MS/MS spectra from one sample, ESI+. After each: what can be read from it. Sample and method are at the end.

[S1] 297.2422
++++, > 70 %: m/z 279.233 [C18H31O2+]
+++, 30–70 %: m/z 183.137 [C11H19O2+]; 251.238 [C17H31O+]
++, 10–30 %: m/z 97.100 [C7H13+]; 139.112 [C9H15O+]; 261.219 [C18H29O+]; 280.236
+, ≤ 10 %: m/z 79.053; 81.066; 83.048; 95.085 [C7H11+]; 121.102; 123.100; 123.114; 131.085 [C10H11+]; 137.133 [C10H17+]; 140.114; 149.133 [C11H17+]; 151.150; 167.106 [C10H15O2+]; 167.143; 173.134; 184.140; 233.228; 243.212 [C18H27+]; 252.241; 282.277; 297.241 [precursor]
Which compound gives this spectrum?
Ion formula C18H33O3+; adduct and structure open. Confidence 1.00. RT = 6.4 min

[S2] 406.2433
++++, > 70 %: m/z 149.132 [C11H17+]
+++, 30–70 %: m/z 329.195 [C17H29O6+]
++, 10–30 %: m/z 107.085 [C8H11+]
+, ≤ 10 %: m/z 81.070 [C6H9+]; 93.069; 94.074; 95.088; 105.069; 108.091; 109.101; 121.099; 122.109; 137.096; 150.134; 165.129; 166.170; 167.147; 209.151; 255.236; 256.268; 267.199; 269.175 [C15H25O4+]; 327.210; 328.205; 329.163; 330.199; 349.194
Annotation?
Likely formula C19H32O8 ([M+NH4]+, ion C19H36NO8+). Confidence 0.96. RT = 5.3 min

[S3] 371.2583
++++, > 70 %: m/z 325.253 [C23H33O+]; 371.257 [precursor]
+++, 30–70 %: m/z 147.116 [C11H15+]
++, 10–30 %: m/z 145.102 [C11H13+]; 197.131; 326.257; 335.237 [C24H31O+]; 353.247 [C24H33O2+]
+, ≤ 10 %: m/z 95.085; 121.102 [C9H13+]; 131.085 [C10H11+]; 157.100 [C12H13+]; 159.121; 161.132 [C12H17+]; 165.124; 171.116 [C13H15+]; 199.145; 209.129; 213.164 [C16H21+]; 215.179 [C16H23+]; 225.161; 229.158 [C16H21O+]; 245.156; 246.153; 307.242 [C23H31+]; 336.241; 354.249; 355.263
What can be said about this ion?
Ion formula C24H35O3+; adduct and structure open. Confidence 1.00. RT = 5.1 min

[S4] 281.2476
++++, > 70 %: m/z 141.127 [C9H17O+]
+++, 30–70 %: m/z 81.069 [C6H9+]; 83.085 [C6H11+]; 95.085 [C7H11+]; 123.116 [C9H15+]; 253.253 [C17H33O+]; 281.246 [precursor]
++, 10–30 %: m/z 79.054 [C6H7+]; 97.101 [C7H13+]; 107.085 [C8H11+]; 109.101 [C8H13+]; 111.116 [C8H15+]; 137.133 [C10H17+]; 142.129; 147.117 [C11H15+]; 149.132 [C11H17+]; 169.159 [C11H21O+]; 245.224 [C18H29+]; 263.237 [C18H31O+]
+, ≤ 10 %: m/z 97.065 [C6H9O+]; 119.086 [C9H11+]; 121.100; 125.129; 133.101 [C10H13+]; 161.133; 175.145; 235.241 [C17H31+]; 254.254
Which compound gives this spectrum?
Ion formula C18H33O2+; adduct and structure open. Confidence 1.00. RT = 6.6 min

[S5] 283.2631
++++, > 70 %: m/z 247.242 [C18H31+]; 265.252 [C18H33O+]
+++, 30–70 %: m/z 83.085 [C6H11+]; 85.101 [C6H13+]; 97.101 [C7H13+]; 135.116 [C10H15+]; 139.111 [C9H15O+]; 149.132 [C11H17+]; 153.127 [C10H17O+]
++, 10–30 %: m/z 81.069 [C6H9+]; 95.085 [C7H11+]; 97.064 [C6H9O+]; 109.100 [C8H13+]; 111.080 [C7H11O+]; 111.117 [C8H15+]; 121.101 [C9H13+]; 125.096 [C8H13O+]; 163.148; 167.143 [C11H19O+]; 171.137 [C10H19O2+]; 177.164; 181.159 [C12H21O+]; 191.179; 195.174 [C13H23O+]; 209.189 [C14H25O+]; 248.245; 266.255; 283.263 [precursor]
What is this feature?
Ion formula C18H35O2+; adduct and structure open. Confidence 1.00. RT = 6.4 min

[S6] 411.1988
++++, > 70 %: m/z 411.200 [precursor]
++, 10–30 %: m/z 149.132 [C11H17+]
+, ≤ 10 %: m/z 79.054 [C6H7+]; 83.011 [C2H4NaO2+]; 83.087; 91.055 [C7H7+]; 93.068; 107.085 [C8H11+]; 116.989; 121.102; 125.097; 135.081 [C9H11O+]; 147.117 [C11H15+]; 150.134; 216.787; 231.135 [C13H20NaO2+]; 269.168; 291.159 [C17H23O4+]; 349.161 [C17H26NaO6+]; 349.204; 350.198; 351.179; 351.223; 352.183; 387.151; 405.169; 409.124; 409.220
Best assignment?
Likely formula C19H32O8 ([M+Na]+, ion C19H32NaO8+). Confidence 0.95. RT = 5.2 min

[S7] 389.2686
++++, > 70 %: m/z 371.258 [C24H35O3+]
+++, 30–70 %: m/z 325.252 [C23H33O+]
++, 10–30 %: m/z 147.117 [C11H15+]; 353.247 [C24H33O2+]; 372.262
+, ≤ 10 %: m/z 145.101 [C11H13+]; 159.117; 161.132; 165.128; 197.132; 199.148 [C15H19+]; 211.148; 213.165 [C16H21+]; 307.241 [C23H31+]; 326.256; 335.237 [C24H31O+]; 354.251; 373.266; 389.268 [precursor]
Annotation?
Ion formula C24H37O4+; adduct and structure open. Confidence 1.00. RT = 5.2 min

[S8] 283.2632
++++, > 70 %: m/z 247.242 [C18H31+]; 265.252 [C18H33O+]
+++, 30–70 %: m/z 83.085 [C6H11+]; 85.101 [C6H13+]; 97.101 [C7H13+]; 121.101 [C9H13+]; 149.132 [C11H17+]
++, 10–30 %: m/z 81.069 [C6H9+]; 95.085 [C7H11+]; 97.064; 111.079 [C7H11O+]; 111.116 [C8H15+]; 125.095 [C8H13O+]; 129.091 [C7H13O2+]; 135.116 [C10H15+]; 139.111 [C9H15O+]; 143.106 [C8H15O2+]; 153.127 [C10H17O+]; 163.148; 167.142 [C11H19O+]; 177.163; 181.158 [C12H21O+]; 185.153 [C11H21O2+]; 191.178; 209.190 [C14H25O+]; 248.244; 266.257; 283.264 [precursor]
What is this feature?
Ion formula C18H35O2+; adduct and structure open. Confidence 1.00. RT = 6.4 min

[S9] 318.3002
++++, > 70 %: m/z 318.301 [precursor]
+++, 30–70 %: m/z 256.262 [C16H34NO+]
+, ≤ 10 %: m/z 80.905; 84.047; 87.045 [C4H7O2+]; 102.092 [C5H12NO+]; 129.024; 181.157; 182.058; 184.205 [C12H26N+]; 212.198; 212.228; 242.191; 243.158; 257.243; 257.271; 283.276; 296.161; 299.258; 300.293; 316.278
What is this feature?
Ion formula C18H40NO3+; adduct and structure open. Likely class: Organonitrogen compounds. Confidence 0.95. RT = 5.3 min

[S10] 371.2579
++++, > 70 %: m/z 325.252 [C23H33O+]; 371.256 [precursor]
+++, 30–70 %: m/z 147.117 [C11H15+]
++, 10–30 %: m/z 145.102; 161.134; 197.133 [C15H17+]; 199.148 [C15H19+]; 307.243 [C23H31+]; 326.257; 353.247 [C24H33O2+]
+, ≤ 10 %: m/z 119.086 [C9H11+]; 130.078; 133.100 [C10H13+]; 143.088; 157.101 [C12H13+]; 159.116 [C12H15+]; 165.126; 183.120; 185.134; 201.165; 211.146; 213.162; 225.165 [C17H21+]; 229.160; 243.139 [C16H19O2+]; 295.205 [C21H27O+]; 335.235 [C24H31O+]; 354.253
Annotation?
Ion formula C24H35O3+; adduct and structure open. Confidence 1.00. RT = 5.2 min

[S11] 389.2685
++++, > 70 %: m/z 371.258 [C24H35O3+]
+++, 30–70 %: m/z 325.252 [C23H33O+]
++, 10–30 %: m/z 147.116 [C11H15+]; 353.247 [C24H33O2+]; 372.262
+, ≤ 10 %: m/z 133.100; 145.101 [C11H13+]; 159.116; 161.131; 165.126; 171.118; 197.134; 199.149 [C15H19+]; 213.164 [C16H21+]; 307.242 [C23H31+]; 326.255; 335.237 [C24H31O+]; 354.252; 373.265; 389.269 [precursor]
What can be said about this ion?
Ion formula C24H37O4+; adduct and structure open. Confidence 1.00. RT = 5.2 min

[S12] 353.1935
++++, > 70 %: m/z 353.193 [precursor]
++, 10–30 %: m/z 293.172 [C15H26NaO4+]
+, ≤ 10 %: m/z 79.022; 81.069 [C6H9+]; 83.009; 95.085 [C7H11+]; 96.089; 109.103; 133.089; 151.148 [C11H19+]; 152.141; 162.107; 164.152; 187.130; 199.169 [C12H23O2+]; 200.175; 201.175; 218.191; 233.148; 233.189 [C16H25O+]; 251.905; 282.781; 294.145; 294.171; 331.301; 337.236; 349.026; 351.219
What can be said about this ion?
Ion formula C17H30NaO6+; adduct and structure open. Confidence 0.92. RT = 5.6 min

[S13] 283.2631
++++, > 70 %: m/z 247.242 [C18H31+]; 265.253 [C18H33O+]
+++, 30–70 %: m/z 83.085 [C6H11+]; 85.101 [C6H13+]; 97.101 [C7H13+]; 135.116 [C10H15+]; 139.112 [C9H15O+]; 149.132 [C11H17+]; 153.127 [C10H17O+]
++, 10–30 %: m/z 81.069 [C6H9+]; 95.085 [C7H11+]; 97.064 [C6H9O+]; 109.101 [C8H13+]; 111.080 [C7H11O+]; 111.116 [C8H15+]; 121.101 [C9H13+]; 123.116 [C9H15+]; 125.095 [C8H13O+]; 129.091 [C7H13O2+]; 163.148; 167.143 [C11H19O+]; 177.164; 181.159 [C12H21O+]; 191.179; 195.174 [C13H23O+]; 248.245; 266.255; 283.262 [precursor]
Which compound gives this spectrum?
Ion formula C18H35O2+; adduct and structure open. Confidence 1.00. RT = 6.5 min

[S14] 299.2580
++++, > 70 %: m/z 299.258 [precursor]
++, 10–30 %: m/z 111.117 [C8H15+]; 141.127 [C9H17O+]; 245.227 [C18H29+]; 253.253 [C17H33O+]; 263.237 [C18H31O+]; 281.248 [C18H33O2+]
+, ≤ 10 %: m/z 81.069 [C6H9+]; 83.084 [C6H11+]; 95.085 [C7H11+]; 97.101 [C7H13+]; 107.085 [C8H11+]; 109.101 [C8H13+]; 121.101 [C9H13+]; 123.116 [C9H15+]; 125.131 [C9H17+]; 133.100 [C10H13+]; 142.130; 147.117 [C11H15+]; 151.111 [C10H15O+]; 169.159 [C11H21O+]; 179.144; 193.158; 235.243; 246.231; 254.258; 264.242; 282.251
Best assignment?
Ion formula C18H35O3+; adduct and structure open. Confidence 1.00. RT = 6.6 min

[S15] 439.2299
++++, > 70 %: m/z 439.230 [precursor]
++, 10–30 %: m/z 379.209 [C19H32NaO6+]
+, ≤ 10 %: m/z 89.059 [C4H9O2+]; 93.067; 95.085 [C7H11+]; 107.084; 121.101 [C9H13+]; 135.116 [C10H15+]; 149.132 [C11H17+]; 165.808; 177.163 [C13H21+]; 188.108; 199.169 [C12H23O2+]; 227.203; 237.186; 259.169; 317.206; 319.191 [C19H27O4+]; 320.189; 351.192; 378.233; 380.214; 391.289; 408.252; 415.186; 423.337; 436.727; 437.249
Which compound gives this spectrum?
Likely formula C21H36O8 ([M+Na]+, ion C21H36NaO8+). Confidence 0.95. RT = 5.7 min

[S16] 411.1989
++++, > 70 %: m/z 411.198 [precursor]
++, 10–30 %: m/z 149.132 [C11H17+]; 351.176 [C17H28NaO6+]; 409.221
+, ≤ 10 %: m/z 79.051; 93.070 [C7H9+]; 98.979; 100.988; 107.085 [C8H11+]; 121.103; 124.121; 146.052; 150.138; 167.140; 171.136; 189.117; 189.164 [C14H21+]; 251.196; 252.062; 291.155 [C15H24NaO4+]; 291.197; 329.193; 330.661; 333.145; 367.105; 373.979; 405.164; 409.298
Annotation?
Likely formula C19H32O8 ([M+Na]+, ion C19H32NaO8+). Confidence 0.94. RT = 5.3 min

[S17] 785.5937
++++, > 70 %: m/z 357.279 [C24H37O2+]
++, 10–30 %: m/z 358.282; 375.286; 785.593 [precursor]
+, ≤ 10 %: m/z 133.086; 135.114; 195.139 [C12H19O2+]; 197.133; 215.179 [C16H23+]; 221.158; 247.165; 261.182; 337.257; 339.272; 355.263 [C24H35O2+]; 356.272; 357.225; 357.330; 359.290; 374.283; 376.295; 413.233; 761.431; 765.565; 783.341; 783.559
Identity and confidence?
Ion formula C48H81O8+; adduct and structure open. Confidence 1.00. RT = 5.4 min.
Ranked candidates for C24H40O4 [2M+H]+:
ChenoDeoxyCholic acid, CC(CCC(=O)O)C1CCC2C3C(O)CC4CC(O)CCC4(C)C3CCC12C 0.30
Hyodeoxycholic acid, CC(CCC(=O)O)C1CCC2C3CC(O)C4CC(O)CCC4(C)C3CCC12C 0.06
not listed 0.64

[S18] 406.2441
++++, > 70 %: m/z 149.132 [C11H17+]
+++, 30–70 %: m/z 329.196 [C17H29O6+]
++, 10–30 %: m/z 107.086 [C8H11+]; 121.100 [C9H13+]; 150.135; 190.168; 207.175 [C14H23O+]; 269.175 [C15H25O4+]
+, ≤ 10 %: m/z 79.065; 81.068; 93.069 [C7H9+]; 108.089; 109.066; 147.114; 149.092; 167.140; 171.129; 189.164 [C14H21+]; 208.166; 210.161; 228.166; 267.197; 269.203; 303.720; 328.219; 330.194; 349.206; 391.294
Which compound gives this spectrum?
Likely formula C19H32O8 ([M+NH4]+, ion C19H36NO8+). Confidence 0.95. RT = 5.2 min

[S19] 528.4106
++++, > 70 %: m/z 511.384 [C26H55O9+]; 528.410 [precursor]
+++, 30–70 %: m/z 89.059 [C4H9O2+]; 525.266
++, 10–30 %: m/z 119.087; 133.085 [C6H13O3+]; 177.113 [C8H17O4+]; 371.227 [C16H35O9+]; 490.312; 512.387; 526.275
+, ≤ 10 %: m/z 141.167; 155.097; 161.117 [C8H17O3+]; 203.180; 221.139 [C10H21O5+]; 333.186; 345.203; 346.205; 405.227; 465.252; 466.243; 467.355 [C24H51O8+]; 479.321; 479.823; 487.833; 490.809; 512.341
Best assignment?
Likely formula C26H54O9 ([M+NH4]+, ion C26H58NO9+). Confidence 0.96. RT = 5.9 min.
Ranked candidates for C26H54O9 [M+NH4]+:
CCCCCCCCCCOCCOCCOCCOCCOCCOCCOCCOCCO 0.45
CC(C)CCCCCCCOCCOCCOCCOCCOCCOCCOCCOCCO 0.05
CCCCCC(CCC)COCCOCCOCCOCCOCCOCCOCCOCCO 0.04
not listed 0.46

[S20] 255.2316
++++, > 70 %: m/z 219.211 [C16H27+]; 237.220 [C16H29O+]
+++, 30–70 %: m/z 83.086 [C6H11+]; 85.101 [C6H13+]; 139.111 [C9H15O+]; 149.132
++, 10–30 %: m/z 81.070 [C6H9+]; 93.068; 95.083; 97.064 [C6H9O+]; 97.101 [C7H13+]; 111.078; 111.116 [C8H15+]; 121.102 [C9H13+]; 125.095; 135.117 [C10H15+]; 137.133 [C10H17+]; 143.107 [C8H15O2+]; 153.126 [C10H17O+]; 157.122 [C9H17O2+]; 163.147; 167.144 [C11H19O+]; 177.161; 181.158 [C12H21O+]; 185.151; 220.216; 238.226; 255.234 [precursor]
Identity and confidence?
Ion formula C16H31O2+; adduct and structure open. Confidence 1.00. RT = 5.8 min

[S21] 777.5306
++++, > 70 %: m/z 371.259 [C24H35O3+]; 389.268 [C24H37O4+]
+++, 30–70 %: m/z 325.251 [C23H33O+]
++, 10–30 %: m/z 147.117 [C11H15+]; 307.240 [C23H31+]; 353.244; 372.259; 390.270
+, ≤ 10 %: m/z 133.099; 145.102; 173.128; 217.129; 245.155; 265.200 [C13H29O5+]; 326.252; 327.258; 335.248; 336.238; 354.245; 373.266; 391.284 [C24H39O4+]; 427.212 [C25H31O6+]; 445.233; 446.236; 735.357; 757.387; 758.422; 775.438
What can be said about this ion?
Ion formula C48H73O8+; adduct and structure open. Likely class: Steroids and steroid derivatives. Confidence 1.00. RT = 5.2 min

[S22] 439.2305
++++, > 70 %: m/z 439.230 [precursor]
++, 10–30 %: m/z 379.208 [C19H32NaO6+]
+, ≤ 10 %: m/z 81.069 [C6H9+]; 83.086 [C6H11+]; 85.102; 89.057; 93.071; 95.087; 107.087; 109.098; 133.087 [C6H13O3+]; 175.148 [C13H19+]; 177.165 [C13H21+]; 184.127; 195.172 [C11H24NaO+]; 199.168 [C12H23O2+]; 217.197; 232.127; 259.168 [C15H24NaO2+]; 260.169; 319.187 [C17H28NaO4+]; 320.193; 377.233; 378.235; 380.213; 391.272; 437.189; 437.250
What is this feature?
Likely formula C21H36O8 ([M+Na]+, ion C21H36NaO8+). Confidence 0.94. RT = 5.7 min

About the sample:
Sample origin: Homo sapiens
Instrument: maXis impact HD
Material: stool (fecal swab)
Extract: 90% ethanol-water
Method: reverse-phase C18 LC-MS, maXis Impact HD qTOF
Title: American Gut Phase 1 - Metabolomics
Tags: human, stool, fecal, metabolome
MassIVE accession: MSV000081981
